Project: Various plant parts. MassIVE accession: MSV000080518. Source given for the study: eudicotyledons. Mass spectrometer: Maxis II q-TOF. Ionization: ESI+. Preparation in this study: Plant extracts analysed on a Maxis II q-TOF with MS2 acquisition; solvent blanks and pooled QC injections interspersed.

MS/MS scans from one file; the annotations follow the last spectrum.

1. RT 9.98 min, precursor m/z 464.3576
429.3198[100] <C24H45O6+ (loss of H2O + NH3)>
267.2663[30] <C18H35O+>
411.3112[23]
430.3239[15]
145.0463[13]
127.0408[10]
97.0273[7] <C5H5O2+>
285.2798[7]
123.1155[6]
412.3156[6]
428.3529[6]
109.1025[6]
109.0335[5]
2. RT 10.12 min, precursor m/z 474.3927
439.3537[100] <C30H47O2+ (loss of H2O + NH3)>
457.3636[83]
440.3590[19]
421.3466[16] <C30H45O+ (loss of 2 H2O + NH3)>
458.3669[15]
191.1779[14] <C14H23+>
177.1633[13] <C13H21+>
411.3609[12] <C29H47O+ (loss of CH5NO2)>
203.1766[11]
109.0998[9] <C8H13+>
233.1880[8]
221.1894[8] <C15H25O+>
163.1470[7] <C12H19+>
249.1839[7] <C16H25O2+>
3. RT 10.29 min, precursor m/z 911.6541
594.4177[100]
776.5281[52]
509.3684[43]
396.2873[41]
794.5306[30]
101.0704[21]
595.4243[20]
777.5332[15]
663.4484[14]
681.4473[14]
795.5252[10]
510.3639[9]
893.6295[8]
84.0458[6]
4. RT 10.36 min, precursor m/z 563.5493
282.2783[100] <C18H36NO+>
283.2813[12]
265.2520[11] <C18H33O+>
247.2414[7] <C18H31+>
5. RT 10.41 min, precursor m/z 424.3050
149.0222[100] <C8H5O3+>
389.2664[19] <C24H37O4+ (loss of H2O + NH3)>
113.1315[14] <C8H17+>
167.0327[10] <C8H7O4+>
150.0246[6]
71.0873[6]
129.1271[5] <C8H17O+>
261.1454[5]
279.1630[4]
111.1172[4] <C8H15+>
6. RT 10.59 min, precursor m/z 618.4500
221.1534[100] <C14H21O2+>
583.4090[70]
565.3995[24] <C40H53O2+ (loss of 2 H2O + NH3)>
165.0905[20] <C10H13O2+>
584.4149[17]
181.1209[16] <C11H17O2+>
167.1051[14] <C10H15O2+>
133.1010[14]
119.0865[14]
121.0993[13]
145.1014[13] <C11H13+>
283.2035[10] <C20H27O+>
171.1158[10] <C13H15+>
203.1421[10] <C14H19O+>
7. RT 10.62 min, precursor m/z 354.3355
354.3363[100] <C22H44NO2+ (precursor)>
111.1161[42] <C8H15+>
97.1011[35] <C7H13+>
319.2982[31] <C22H39O+ (loss of H2O + NH3)>
337.3096[30] <C22H41O2+ (loss of NH3)>
309.3115[28]
141.1258[20]
83.0846[17] <C6H11+>
301.2869[15] <C22H37+ (loss of 2 H2O + NH3)>
109.1005[11] <C8H13+>
81.0704[11] <C6H9+>
167.1391[9]
123.1165[9]
121.1034[9]
8. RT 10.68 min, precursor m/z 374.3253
265.2520[100] <C18H33O+>
339.2875[57] <C21H39O3+ (loss of H2O + NH3)>
357.2984[30] <C21H41O4+ (loss of NH3)>
247.2404[29] <C18H31+>
266.2527[15]
340.2894[11]
283.2607[10]
121.1004[10]
135.1166[9]
109.1011[7] <C8H13+>
165.1620[6]
149.1320[6]
358.3015[5]
83.0857[5] <C6H11+>
9. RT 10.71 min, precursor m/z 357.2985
265.2518[100] <C18H33O+ (loss of C3H8O3)>
339.2885[72] <C21H39O3+ (loss of H2O)>
247.2402[39] <C18H31+>
135.1159[29]
95.0853[20] <C7H11+>
266.2582[18]
121.1012[16]
357.2982[15] <C21H41O4+ (precursor)>
149.1314[15]
340.2941[14]
97.1010[13] <C7H13+>
109.0993[12]
151.1507[11]
107.0879[8]
10. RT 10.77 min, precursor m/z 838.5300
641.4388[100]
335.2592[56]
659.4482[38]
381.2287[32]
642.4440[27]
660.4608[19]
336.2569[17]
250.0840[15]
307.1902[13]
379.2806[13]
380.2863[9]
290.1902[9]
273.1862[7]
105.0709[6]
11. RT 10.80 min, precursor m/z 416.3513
381.3132[100] <C27H41O+ (loss of H2O + NH3)>
297.2581[48] <C22H33+>
363.3072[30]
399.3238[27] <C27H43O2+ (loss of NH3)>
315.2679[26] <C22H35O+>
189.1622[25] <C14H21+>
153.0565[22]
187.1473[21] <C14H19+>
382.3195[20]
95.0851[20] <C7H11+>
165.1252[16]
227.1244[14]
145.1019[13]
135.1132[13]
12. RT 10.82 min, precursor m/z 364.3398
151.0967[100] <C6H15O4+>
347.3154[77] <C20H43O4+ (loss of NH3)>
89.0593[29]
133.0852[20]
348.3181[14]
85.1020[9]
99.1200[5]
285.2774[5] <C18H37O2+ (loss of C2H9NO2)>
109.1032[4]
111.1187[4]
197.2270[4]
159.1153[4]
13. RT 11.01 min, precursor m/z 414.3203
172.0593[100] <C7H10NO4+>
284.1849[71] <C15H26NO4+>
190.0700[64] <C7H12NO5+>
302.1951[23] <C15H28NO5+>
386.3201[13]
414.3211[13] <C23H44NO5+ (precursor)>
100.0382[12] <C4H6NO2+>
102.0544[11] <C4H8NO2+>
214.1780[10]
154.0491[8] <C7H8NO3+>
173.0649[6]
162.0750[6] <C6H12NO4+>
285.1870[5]
397.3064[5]
14. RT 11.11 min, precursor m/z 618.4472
221.1529[100] <C14H21O2+>
583.4124[63] <C40H55O3+ (loss of H2O + NH3)>
565.4014[26] <C40H53O2+ (loss of 2 H2O + NH3)>
121.1015[24]
165.0906[21] <C10H13O2+>
145.0994[21]
181.1200[20]
107.0846[15] <C8H11+>
133.1001[15]
297.2228[15]
203.1458[13]
109.1034[13]
159.1158[13] <C12H15+>
157.1012[12] <C12H13+>
15. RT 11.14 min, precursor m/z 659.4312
109.1008[100] <C8H13+>
149.0960[20] <C10H13O+>
147.0802[19] <C10H11O+>
135.0801[18] <C9H11O+>
173.1313[17]
411.2661[15]
581.3978[15]
127.1109[15]
213.1276[14] <C15H17O+>
199.1469[13] <C15H19+>
641.4158[12]
133.1011[12]
161.0956[12] <C11H13O+>
119.0847[11] <C9H11+>
16. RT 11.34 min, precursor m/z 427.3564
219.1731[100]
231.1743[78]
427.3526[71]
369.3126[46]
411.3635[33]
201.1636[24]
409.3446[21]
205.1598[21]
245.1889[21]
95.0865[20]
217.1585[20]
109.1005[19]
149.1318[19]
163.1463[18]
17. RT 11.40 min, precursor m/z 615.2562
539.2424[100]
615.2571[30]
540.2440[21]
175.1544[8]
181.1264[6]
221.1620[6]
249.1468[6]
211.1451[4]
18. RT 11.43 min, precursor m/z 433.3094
415.2981[100] <C30H39O+ (loss of H2O)>
145.1005[51] <C11H13+>
121.1012[49]
119.0850[40] <C9H11+>
149.0957[37] <C10H13O+>
175.1489[32]
209.1317[32] <C16H17+>
133.1020[29]
109.1010[28] <C8H13+>
147.1169[27]
173.1340[27]
157.0993[27]
187.1467[24] <C14H19+>
107.0856[23] <C8H11+>
19. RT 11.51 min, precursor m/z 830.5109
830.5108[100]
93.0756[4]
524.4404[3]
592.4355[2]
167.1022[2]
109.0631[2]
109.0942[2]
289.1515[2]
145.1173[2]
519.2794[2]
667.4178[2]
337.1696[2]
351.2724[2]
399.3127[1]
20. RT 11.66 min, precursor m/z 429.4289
97.1018[100] <C7H13+>
111.1160[94] <C8H15+>
375.3969[90] <C27H51+ (loss of 3 H2O)>
125.1319[65] <C9H17+>
83.0853[43] <C6H11+>
123.1164[37]
153.1645[31]
137.1311[31] <C10H17+>
109.1007[29] <C8H13+>
376.4038[28]
139.1478[27] <C10H19+>
167.1782[25] <C12H23+>
165.1645[25]
95.0850[22] <C7H11+>

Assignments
1 (464.3576): C24H50NO7+; most likely C24H46O7 as [M+NH4]+. No structure assigned.
Ranked candidates for C24H46O7 [M+NH4]+: CCCCCCCCCCCCCCCCCC(=O)OCC1OC(O)C(O)C(O)C1O: 0.21 | CCCCCCCCCCCCCCCCCC(=O)OC1C(O)OC(CO)C(O)C1O: 0.05 | CCCCCCCCCCCCCCCCCC(=O)OC1C(O)C(O)OC(CO)C1O: 0.04 | CCCCCCCCCCCCCCCCCC(=O)OC1C(O)C(O)C(O)C(O)C1O: 0.04 | CCCCCCCCCCCCCCCCCC(=O)OCC(O)C(O)C(O)C(O)C=O: 0.03 | none of these: 0.63
2 (474.3927): C30H52NO3+; most likely C30H48O3 as [M+NH4]+. No structure assigned.
3 (911.6541): Unassigned.
4 (563.5493): Composition C36H71N2O2+; not identified further. Likely class: Fatty Acyls.
5 (424.3050): C24H42NO5+; most likely C24H38O5 as [M+NH4]+. No structure assigned.
6 (618.4500): C40H60NO4+; most likely C40H56O4 as [M+NH4]+. No structure assigned. Likely class: Prenol lipids.
Ranked candidates for C40H56O4 [M+NH4]+: violaxanthin, CC(C=CC=C(C)C=CC12OC1(C)CC(O)CC2(C)C)=CC=CC=C(C)C=CC=C(C)C=CC12OC1(C)CC(O)CC2(C)C: 0.07 | 9'-cis-neoxanthin, CC(C=C=C1C(C)(C)CC(O)CC1(C)O)=CC=CC(C)=CC=CC=C(C)C=CC=C(C)C=CC12OC1(C)CC(O)CC2(C)C: 0.07 | Capsanthin-3,6-epoxide, CC(C=CC=C(C)C=CC(=O)C1(C)CC(O)CC1(C)C)=CC=CC=C(C)C=CC=C(C)C=CC12OC(CC1(C)C)CC2(C)O: 0.03 | none of these: 0.83
7 (354.3355): Composition C22H44NO2+; not identified further.
8 (374.3253): [M+NH4]+ of MG 18:1, C21H40O4.
9 (357.2985): Lipid MG 18:1 (C21H40O4, [M+H]+), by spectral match. May be an in-source fragment of 8.
10 (838.5300): Not annotated.
11 (416.3513): C27H46NO2+; most likely C27H42O2 as [M+NH4]+. No structure assigned.
12 (364.3398): C20H46NO4+; most likely C20H42O4 as [M+NH4]+. No structure assigned. Likely class: Organooxygen compounds.
Ranked candidates for C20H42O4 [M+NH4]+: 2-[2-(2-tetradecoxyethoxy)ethoxy]ethanol, CCCCCCCCCCCCCCOCCOCCOCCO: 0.47 | none of these: 0.53
13 (414.3203): C23H44NO5+; most likely C23H43NO5 as [M+H]+. No structure assigned.
14 (618.4472): C40H60NO4+; most likely C40H56O4 as [M+NH4]+. No structure assigned. Likely class: Prenol lipids.
Ranked candidates for C40H56O4 [M+NH4]+: violaxanthin, CC(C=CC=C(C)C=CC12OC1(C)CC(O)CC2(C)C)=CC=CC=C(C)C=CC=C(C)C=CC12OC1(C)CC(O)CC2(C)C: 0.05 | 9'-cis-neoxanthin, CC(C=C=C1C(C)(C)CC(O)CC1(C)O)=CC=CC(C)=CC=CC=C(C)C=CC=C(C)C=CC12OC1(C)CC(O)CC2(C)C: 0.05 | Capsanthin-3,6-epoxide, CC(C=CC=C(C)C=CC(=O)C1(C)CC(O)CC1(C)C)=CC=CC=C(C)C=CC=C(C)C=CC12OC(CC1(C)C)CC2(C)O: 0.03 | none of these: 0.87
15 (659.4312): [M+H]+ of C42H58O6. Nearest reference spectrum Fucoxanthin, CC(=O)OC1CC(C)(C)C(=C=CC(C)=CC=CC(C)=CC=CC=C(C)C=CC=C(C)C(=O)CC23OC2(C)CC(O)CC3(C)C)C(C)(O)C1; the fit is partial, so an isomer is as likely. Class: Prenol lipids.
16 (427.3564): Unknown.
17 (615.2562): Not annotated.
18 (433.3094): Composition C30H41O2+; not identified further.
Ranked candidates for C30H40O2 [M+H]+: beta-Citraurin, CC(C=O)=CC=CC(C)=CC=CC=C(C)C=CC=C(C)C=CC1=C(C)CC(O)CC1(C)C: 0.23 | none of these: 0.77
19 (830.5109): Unassigned.
20 (429.4289): C27H57O3+; most likely C27H56O3 as [M+H]+. No structure assigned. Likely class: Fatty Acyls.
